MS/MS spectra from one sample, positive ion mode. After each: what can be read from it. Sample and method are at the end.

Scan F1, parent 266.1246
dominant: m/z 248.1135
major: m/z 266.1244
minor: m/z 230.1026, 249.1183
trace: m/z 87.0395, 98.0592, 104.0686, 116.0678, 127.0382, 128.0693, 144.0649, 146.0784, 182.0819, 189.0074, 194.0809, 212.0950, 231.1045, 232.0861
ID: Level 3: related to the [M+H]+ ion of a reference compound, O=CC(NCC(O)CO)C(O)C(O)C(O)CO, with +C (+12.0000 Da). Ion C10H20NO7+, neutral C10H19NO7. Treat the relationship as a lead only. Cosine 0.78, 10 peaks. Eluted at 0.2 min.
Assigned peaks: 266.1244 C10H20NO7+ precursor | 248.1135 C10H18NO6+ (H2O lost) | 230.1026 C10H16NO5+ (2 H2O lost) | 194.0809 C10H12NO3+ (H8O4 lost) | 182.0819 C9H12NO3+ (CH8O4 lost) | 144.0649 C6H10NO3+ (C4H10O4 lost) | 128.0693 C6H10NO2+ (C4H10O5 lost) | 127.0382 C6H7O3+ (C4H13NO4 lost) | 104.0686 C4H10NO2+ (C6H10O5 lost) | 98.0592 C5H8NO+ (C5H12O6 lost)

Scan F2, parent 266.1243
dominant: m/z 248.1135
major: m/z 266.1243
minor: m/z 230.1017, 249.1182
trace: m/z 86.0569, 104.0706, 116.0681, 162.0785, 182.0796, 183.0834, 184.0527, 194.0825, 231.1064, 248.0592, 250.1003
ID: Ion C10H20NO7+, likely [M+H]+ of C10H19NO7; structure open. Likely class: Carboxylic acids and derivatives. Estimated probability 0.99. Eluted at 0.2 min.
Assigned peaks: 266.1243 C10H20NO7+ precursor | 248.1135 C10H18NO6+ (H2O lost) | 230.1017 C10H16NO5+ (2 H2O lost)
Ranked candidates for C10H19NO7 [M+H]+: 1-[(3-carboxypropyl)amino]-1-deoxy-fructofuranose, O=C(O)CCCNCC1(O)OC(CO)C(O)C1O 0.12 | O=C(O)CCCNCC1(O)OCC(O)C(O)C1O 0.08 | O=C(O)CCCNCC(=O)C(O)C(O)C(O)CO 0.06 | O=CC(NCCCC(=O)O)C(O)C(O)C(O)CO (in silico) 0.03 | other 0.71

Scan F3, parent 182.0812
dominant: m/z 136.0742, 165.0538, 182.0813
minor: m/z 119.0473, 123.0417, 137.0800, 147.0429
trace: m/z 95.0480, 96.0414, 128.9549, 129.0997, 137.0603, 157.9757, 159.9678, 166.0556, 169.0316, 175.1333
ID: Putatively Tyrosine (C9H11NO3, [M+H]+): NC(Cc1ccc(O)cc1)C(=O)O. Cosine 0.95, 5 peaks. Eluted at 0.3 min.
Assigned peaks: 182.0813 C9H12NO3+ precursor | 165.0538 C9H9O3+ (NH3 lost) | 147.0429 C9H7O2+ (H2O + NH3 lost) | 136.0742 C8H10NO+ (CH2O2 lost) | 119.0473 C8H7O+ (CH5NO2 lost)

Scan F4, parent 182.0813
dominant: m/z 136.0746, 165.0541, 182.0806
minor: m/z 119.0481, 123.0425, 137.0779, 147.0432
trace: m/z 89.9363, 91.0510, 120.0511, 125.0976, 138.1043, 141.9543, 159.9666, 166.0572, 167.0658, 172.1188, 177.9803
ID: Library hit: Tyrosine; C9H11NO3; [M+H]+; NC(Cc1ccc(O)cc1)C(=O)O. A positional isomer or stereoisomer could give the same spectrum. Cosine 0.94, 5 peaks. Eluted at 0.4 min.
Assigned peaks: 182.0806 C9H12NO3+ precursor | 165.0541 C9H9O3+ (NH3 lost) | 147.0432 C9H7O2+ (H2O + NH3 lost) | 136.0746 C8H10NO+ (CH2O2 lost) | 123.0425 C7H7O2+ (C2H5NO lost) | 119.0481 C8H7O+ (CH5NO2 lost)

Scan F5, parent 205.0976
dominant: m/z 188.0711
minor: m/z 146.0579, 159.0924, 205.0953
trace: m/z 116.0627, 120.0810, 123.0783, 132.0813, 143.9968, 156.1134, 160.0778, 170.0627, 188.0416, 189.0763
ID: Putatively Tryptophan (C11H12N2O2, [M+H]+): NC(Cc1c[nH]c2ccccc12)C(=O)O The spectrum does not separate it from O=C(O)CNCc1c[nH]c2ccccc12. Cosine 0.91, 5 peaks. Eluted at 1.3 min.
Assigned peaks: 205.0953 C11H13N2O2+ precursor | 188.0711 C11H10NO2+ (NH3 lost) | 159.0924 C10H11N2+ (CH2O2 lost) | 146.0579 C9H8NO+ (C2H5NO lost) | 132.0813 C9H10N+ (C2H3NO2 lost)

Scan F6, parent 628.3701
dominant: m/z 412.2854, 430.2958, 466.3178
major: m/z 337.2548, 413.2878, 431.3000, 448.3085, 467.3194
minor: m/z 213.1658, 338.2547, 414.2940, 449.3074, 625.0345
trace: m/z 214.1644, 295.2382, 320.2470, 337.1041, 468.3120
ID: Ion C32H54NO11+, likely [M+H]+ of C32H53NO11; structure open. Likely class: Steroids and steroid derivatives. Estimated probability 0.98. Eluted at 3.2 min.
Assigned peaks: 466.3178 C26H44NO6+ (C6H10O5 lost) | 448.3085 C26H42NO5+ (C6H12O6 lost) | 430.2958 C26H40NO4+ (C6H14O7 lost) | 412.2854 C19H42NO8+ | 338.2547 C16H36NO6+ | 337.2548 C17H37O6+
Ranked candidates for C32H53NO11 [M+H]+: CC(CCC(=O)NCC(=O)O)C1CCC2C3C(O)CC4CC(OC5OC(CO)C(O)C(O)C5O)CCC4(C)C3CC(O)C12C (in silico) 0.08 | CC(CCC(=O)NCC(=O)O)C1CCC2C3C(O)CC4CC(O)CCC4(C)C3CC(OC3OC(CO)C(O)C(O)C3O)C12C (in silico) 0.05 | CC(CCC(=O)NCC(=O)O)C1CCC2C3C(OC4OC(CO)C(O)C(O)C4O)CC4CC(O)CCC4(C)C3CC(O)C12C (in silico) 0.03 | other 0.84

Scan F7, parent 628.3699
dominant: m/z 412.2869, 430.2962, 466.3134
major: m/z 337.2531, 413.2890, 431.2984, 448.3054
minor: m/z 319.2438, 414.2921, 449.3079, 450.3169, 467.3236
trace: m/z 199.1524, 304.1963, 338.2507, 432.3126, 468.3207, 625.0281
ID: Ion C32H54NO11+, likely [M+H]+ of C32H53NO11; structure open. Estimated probability 0.97. Eluted at 3.2 min.
Assigned peaks: 466.3134 C26H44NO6+ (C6H10O5 lost) | 450.3169 C26H44NO5+ (C6H10O6 lost) | 448.3054 C26H42NO5+ (C6H12O6 lost) | 430.2962 C26H40NO4+ (C6H14O7 lost) | 412.2869 C19H42NO8+ | 338.2507 C16H36NO6+ | 337.2531 C24H33O+
Ranked candidates for C32H53NO11 [M+H]+: CC(CCC(=O)NCC(=O)O)C1CCC2C3C(O)CC4CC(OC5OC(CO)C(O)C(O)C5O)CCC4(C)C3CC(O)C12C (in silico) 0.08 | CC(CCC(=O)NCC(=O)O)C1CCC2C3C(O)CC4CC(O)CCC4(C)C3CC(OC3OC(CO)C(O)C(O)C3O)C12C (in silico) 0.05 | CC(CCC(=O)NCC(=O)O)C1CCC2C3C(OC4OC(CO)C(O)C(O)C4O)CC4CC(O)CCC4(C)C3CC(O)C12C (in silico) 0.03 | other 0.84

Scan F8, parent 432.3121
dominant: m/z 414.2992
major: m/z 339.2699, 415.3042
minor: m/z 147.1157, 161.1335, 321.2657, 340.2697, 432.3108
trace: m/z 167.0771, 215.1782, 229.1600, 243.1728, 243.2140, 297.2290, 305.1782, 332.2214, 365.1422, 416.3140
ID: glycodeoxycholic acid, CC(CCC(=O)NCC(=O)O)C1CCC2C3CCC4CC(O)CCC4(C)C3CC(O)C12C or a close isomer (C26H43NO5, [M+H-H2O]+). Estimated probability 0.93. Eluted at 3.4 min.
Assigned peaks: 432.3108 C26H42NO4+ precursor | 414.2992 C26H40NO3+ (H2O lost) | 339.2699 C24H35O+ (C2H7NO3 lost) | 161.1335 C12H17+ | 147.1157 C11H15+
Ranked candidates for C26H43NO5 [M+H-H2O]+: glycodeoxycholic acid, CC(CCC(=O)NCC(=O)O)C1CCC2C3CCC4CC(O)CCC4(C)C3CC(O)C12C 0.48 | Glycohyodeoxycholic acid, CC(CCC(=O)NCC(=O)O)C1CCC2C3CC(O)C4CC(O)CCC4(C)C3CCC12C 0.09 | Glycoursodeoxycholic acid, CC(CCC(=O)NCC(=O)O)C1CCC2C3C(O)CC4CC(O)CCC4(C)C3CCC12C 0.03 | other 0.40

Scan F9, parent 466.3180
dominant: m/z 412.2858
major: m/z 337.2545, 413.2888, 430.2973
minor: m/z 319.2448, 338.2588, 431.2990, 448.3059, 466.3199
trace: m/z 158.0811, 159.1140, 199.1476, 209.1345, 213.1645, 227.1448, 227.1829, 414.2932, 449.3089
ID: [M+H]+ of glycocholic acid (C26H43NO6); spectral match. CC(CCC(=O)NCC(=O)O)C1CCC2C3C(O)CC4CC(O)CCC4(C)C3CC(O)C12C No standard was run, so an isomer is possible. Eluted at 3.4 min.
Assigned peaks: 448.3059 C26H42NO5+ (H2O lost) | 430.2973 C26H40NO4+ (2 H2O lost) | 412.2858 C26H38NO3+ (3 H2O lost) | 319.2448 C17H35O5+ (C9H9NO lost) | 213.1645 C16H21+ | 199.1476 C15H19+ | 158.0811 C7H12NO3+ (*C(C)CCC(=O)NCC(=O)O)

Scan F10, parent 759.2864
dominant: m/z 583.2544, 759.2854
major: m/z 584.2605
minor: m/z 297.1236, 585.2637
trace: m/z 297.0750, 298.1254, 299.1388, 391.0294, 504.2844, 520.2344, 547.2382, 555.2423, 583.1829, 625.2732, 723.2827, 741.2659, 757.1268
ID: Ion C39H43N4O12+, likely [M+H]+ of C39H42N4O12; structure open. Estimated probability 0.92. Eluted at 3.4 min.
Assigned peaks: 759.2854 C39H43N4O12+ precursor | 741.2659 C39H41N4O11+ (H2O lost) | 583.2544 C33H35N4O6+ (C6H8O6 lost)

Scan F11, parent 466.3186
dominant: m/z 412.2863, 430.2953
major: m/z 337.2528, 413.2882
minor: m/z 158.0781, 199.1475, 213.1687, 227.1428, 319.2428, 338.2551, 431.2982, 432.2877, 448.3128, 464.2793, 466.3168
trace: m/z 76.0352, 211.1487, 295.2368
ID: Tentative: glycocholic acid (C26H43NO6, [M+H]+), O=C(CCC(C)C1CCC2C3C(O)CC4CC(O)CCC4(C)C3CC(O)C12C)NCC(=O)O, or a close isomer. Eluted at 3.4 min.
Assigned peaks: 466.3168 C26H44NO6+ precursor | 430.2953 C26H40NO4+ (2 H2O lost) | 412.2863 C26H38NO3+ (3 H2O lost) | 337.2528 C24H33O+ (C2H11NO5 lost) | 319.2428 C24H31+ (C2H13NO6 lost) | 227.1428 C16H19O+ | 211.1487 C16H19+ | 199.1475 C15H19+

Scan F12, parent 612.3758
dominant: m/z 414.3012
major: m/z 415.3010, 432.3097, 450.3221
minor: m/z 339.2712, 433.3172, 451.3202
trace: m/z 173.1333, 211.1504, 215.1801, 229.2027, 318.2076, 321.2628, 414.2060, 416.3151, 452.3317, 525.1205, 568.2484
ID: Ion C32H54NO10+, likely [M+H]+ of C32H53NO10; structure open. Estimated probability 0.92. Eluted at 3.4 min.
Assigned peaks: 450.3221 C26H44NO5+ (C6H10O5 lost) | 432.3097 C26H42NO4+ (C6H12O6 lost) | 414.3012 C26H40NO3+ (C6H14O7 lost) | 321.2628 C17H37O5+ | 318.2076 C19H28NO3+
Ranked candidates for C32H53NO10 [M+H]+: CC(CCC(=O)NCC(=O)O)C1CCC2C3C(O)CC4CC(OC5OC(CO)C(O)C(O)C5O)CCC4(C)C3CCC12C (in silico) 0.09 | CC(CCC(=O)NCC(=O)O)C1CCC2C3CCC4CC(OC5OC(CO)C(O)C(O)C5O)CCC4(C)C3CC(O)C12C 0.06 | CC(CCC(=O)NCC(=O)O)C1CCC2C3C(OC4OC(CO)C(O)C(O)C4O)CC4CC(O)CCC4(C)C3CCC12C (in silico) 0.03 | other 0.82

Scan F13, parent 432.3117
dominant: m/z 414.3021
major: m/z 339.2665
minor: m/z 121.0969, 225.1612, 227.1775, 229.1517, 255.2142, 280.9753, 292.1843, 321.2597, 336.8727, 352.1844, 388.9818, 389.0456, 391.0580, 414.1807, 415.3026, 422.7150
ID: Composition C26H42NO4+; not identified further. Estimated probability 0.98. Eluted at 3.6 min.
Assigned peaks: 414.3021 C26H40NO3+ (H2O lost) | 339.2665 C24H35O+ (C2H7NO3 lost) | 321.2597 C24H33+ (C2H9NO4 lost) | 227.1775 C17H23+ | 225.1612 C17H21+

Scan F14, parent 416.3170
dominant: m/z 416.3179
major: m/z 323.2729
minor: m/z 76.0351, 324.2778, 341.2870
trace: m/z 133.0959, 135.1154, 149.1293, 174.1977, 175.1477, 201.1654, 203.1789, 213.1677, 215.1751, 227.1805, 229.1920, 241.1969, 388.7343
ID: Composition C26H42NO3+; not identified further. Estimated probability 0.97. Eluted at 3.6 min.
Assigned peaks: 416.3179 C26H42NO3+ precursor | 323.2729 C24H35+ (C2H7NO3 lost) | 229.1920 C17H25+ (C9H17NO3 lost) | 227.1805 C17H23+ (C9H19NO3 lost) | 203.1789 C15H23+ | 175.1477 C13H19+ | 135.1154 C10H15+

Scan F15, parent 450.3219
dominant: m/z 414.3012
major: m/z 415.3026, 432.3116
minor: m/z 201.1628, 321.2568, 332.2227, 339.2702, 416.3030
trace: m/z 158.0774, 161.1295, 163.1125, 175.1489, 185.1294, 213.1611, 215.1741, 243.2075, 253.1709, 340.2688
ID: Formula C26H43NO5, ion [M+H]+. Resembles Glycoursodeoxycholic acid (CC(CCC(=O)NCC(=O)O)C1CCC2C3C(O)CC4CC(O)CCC4(C)C3CCC12C) but not peak for peak; possibly an isomer. The spectrum does not separate it from Glycohyodeoxycholic acid (CC(CCC(=O)NCC(=O)O)C1CCC2C3CC(O)C4CC(O)CCC4(C)C3CCC12C). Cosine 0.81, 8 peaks. Eluted at 3.7 min.
Assigned peaks: 432.3116 C26H42NO4+ (H2O lost) | 414.3012 C26H40NO3+ (2 H2O lost) | 339.2702 C24H35O+ (C2H9NO4 lost) | 321.2568 C24H33+ (C2H11NO5 lost) | 213.1611 C16H21+ | 201.1628 C15H21+ | 175.1489 C13H19+ | 163.1125 C11H15O+

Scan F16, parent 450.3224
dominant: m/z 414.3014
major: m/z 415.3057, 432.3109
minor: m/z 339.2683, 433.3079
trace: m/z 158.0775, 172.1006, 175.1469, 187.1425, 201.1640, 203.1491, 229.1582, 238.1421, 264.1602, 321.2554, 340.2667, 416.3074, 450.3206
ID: Putatively Glycoursodeoxycholic acid (C26H43NO5, [M+H]+): CC(CCC(=O)NCC(=O)O)C1CCC2C3C(O)CC4CC(O)CCC4(C)C3CCC12C Could also be Glycohyodeoxycholic acid (CC(CCC(=O)NCC(=O)O)C1CCC2C3CC(O)C4CC(O)CCC4(C)C3CCC12C). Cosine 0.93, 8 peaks. Eluted at 3.7 min.
Assigned peaks: 450.3206 C26H44NO5+ precursor | 432.3109 C26H42NO4+ (H2O lost) | 414.3014 C26H40NO3+ (2 H2O lost) | 339.2683 C24H35O+ (C2H9NO4 lost) | 321.2554 C24H33+ (C2H11NO5 lost) | 238.1421 C13H20NO3+ | 201.1640 C15H21+

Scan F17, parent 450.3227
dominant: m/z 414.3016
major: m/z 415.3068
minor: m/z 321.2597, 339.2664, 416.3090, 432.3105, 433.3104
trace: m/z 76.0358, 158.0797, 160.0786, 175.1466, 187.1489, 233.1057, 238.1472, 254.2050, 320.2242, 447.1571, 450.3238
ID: Tentative: Glycoursodeoxycholic acid (C26H43NO5, [M+H]+), C1(C(C)CCC(=O)NCC(=O)O)CCC2C3C(O)CC4CC(O)CCC4(C)C3CCC12C, or a close isomer. The spectrum does not separate it from Glycohyodeoxycholic acid (CC(CCC(=O)NCC(=O)O)C1CCC2C3CC(O)C4CC(O)CCC4(C)C3CCC12C). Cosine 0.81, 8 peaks. Eluted at 3.7 min.
Assigned peaks: 450.3238 C26H44NO5+ precursor | 432.3105 C26H42NO4+ (H2O lost) | 414.3016 C26H40NO3+ (2 H2O lost) | 339.2664 C24H35O+ (C2H9NO4 lost) | 158.0797 C7H12NO3+

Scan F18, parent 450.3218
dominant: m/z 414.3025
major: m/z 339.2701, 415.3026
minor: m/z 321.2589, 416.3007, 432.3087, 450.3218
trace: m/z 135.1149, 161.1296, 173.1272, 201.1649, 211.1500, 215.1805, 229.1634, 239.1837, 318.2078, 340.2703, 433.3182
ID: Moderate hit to Glycoursodeoxycholic acid, CC(CCC(=O)NCC(=O)O)C1CCC2C3C(O)CC4CC(O)CCC4(C)C3CCC12C; C26H43NO5 as [M+H]+. The formula is firmer than the structure. Ambiguous: glycodeoxycholic acid (CC(CCC(=O)NCC(=O)O)C1CCC2C3CCC4CC(O)CCC4(C)C3CC(O)C12C) fits too. Eluted at 3.8 min.
Assigned peaks: 450.3218 C26H44NO5+ precursor | 432.3087 C26H42NO4+ (H2O lost) | 414.3025 C26H40NO3+ (2 H2O lost) | 339.2701 C24H35O+ (C2H9NO4 lost) | 318.2078 C19H28NO3+ (C7H16O2 lost) | 215.1805 C16H23+ | 201.1649 C15H21+ | 135.1149 C10H15+

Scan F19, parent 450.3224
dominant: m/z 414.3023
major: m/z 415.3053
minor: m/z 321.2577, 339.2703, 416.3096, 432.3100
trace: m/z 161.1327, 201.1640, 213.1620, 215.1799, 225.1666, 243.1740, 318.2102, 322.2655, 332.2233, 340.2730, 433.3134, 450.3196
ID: Glycoursodeoxycholic acid, CC(CCC(=O)NCC(=O)O)C1CCC2C3C(O)CC4CC(O)CCC4(C)C3CCC12C or a close isomer (C26H43NO5, [M+H]+). Estimated probability 1.00. Eluted at 3.8 min.
Assigned peaks: 450.3196 C26H44NO5+ precursor | 432.3100 C26H42NO4+ (H2O lost) | 414.3023 C26H40NO3+ (2 H2O lost) | 339.2703 C24H35O+ (C2H9NO4 lost) | 321.2577 C24H33+ (C2H11NO5 lost)

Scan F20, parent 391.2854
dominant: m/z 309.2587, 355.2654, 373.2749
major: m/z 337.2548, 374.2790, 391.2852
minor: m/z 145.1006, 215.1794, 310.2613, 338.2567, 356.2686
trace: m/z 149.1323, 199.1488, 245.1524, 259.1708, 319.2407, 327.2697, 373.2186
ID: Putatively 12-Ketolithocholic acid (C24H38O4, [M+H]+): CC(CCC(=O)O)C1CCC2C3CCC4CC(O)CCC4(C)C3CC(=O)C12C No standard was run, so an isomer is possible. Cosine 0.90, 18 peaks. Eluted at 3.9 min.
Assigned peaks: 391.2852 C24H39O4+ precursor | 373.2749 C24H37O3+ (H2O lost) | 327.2697 C23H35O+ (CH2O2 + H2O lost) | 319.2407 C24H31+ (H8O4 lost) | 309.2587 C23H33+ (CH6O4 lost) | 259.1708 C17H23O2+ (C7H16O2 lost) | 245.1524 C16H21O2+ (C8H18O2 lost) | 215.1794 C16H23+ (C8H16O4 lost) | 199.1488 C15H19+ (C9H20O4 lost) | 149.1323 C11H17+ | 145.1006 C11H13+

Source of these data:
Organism: Homo sapiens
MS platform: maXis
Clinical group: healthy
Material: feces
Project: DrugMetabolism
Keywords: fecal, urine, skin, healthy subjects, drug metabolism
